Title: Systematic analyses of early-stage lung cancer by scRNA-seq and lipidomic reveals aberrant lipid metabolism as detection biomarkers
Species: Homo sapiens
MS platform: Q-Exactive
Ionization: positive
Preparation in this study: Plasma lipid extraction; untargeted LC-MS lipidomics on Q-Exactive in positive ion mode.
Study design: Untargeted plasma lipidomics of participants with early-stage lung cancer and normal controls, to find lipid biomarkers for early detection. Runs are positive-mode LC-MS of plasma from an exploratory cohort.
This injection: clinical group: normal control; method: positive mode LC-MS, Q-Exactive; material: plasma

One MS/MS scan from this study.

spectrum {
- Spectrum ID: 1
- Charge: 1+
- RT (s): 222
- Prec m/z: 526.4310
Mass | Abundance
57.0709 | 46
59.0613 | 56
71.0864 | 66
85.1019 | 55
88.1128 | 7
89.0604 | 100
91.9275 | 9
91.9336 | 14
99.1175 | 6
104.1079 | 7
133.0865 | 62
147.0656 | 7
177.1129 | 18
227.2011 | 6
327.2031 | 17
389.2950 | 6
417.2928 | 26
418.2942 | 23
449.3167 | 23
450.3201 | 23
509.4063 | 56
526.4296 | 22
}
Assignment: Fragment formulas: 509.4063 C27H57O8+, 327.2031 C14H31O8+, 147.0656 C6H11O4+, 85.1019 C6H13+, 71.0864 C5H11+, 57.0709 C4H9+. C27H60NO8+; most likely C27H56O8 as [M+NH4]+. No structure assigned. Confidence 0.97.
Structure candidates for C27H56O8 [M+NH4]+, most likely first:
0.29 CCCCCCCCCCCCCOCCOCCOCCOCCOCCOCCOCCO
0.12 CC(C)CCCCCCCCCCOCCOCCOCCOCCOCCOCCOCCO
0.59 not listed
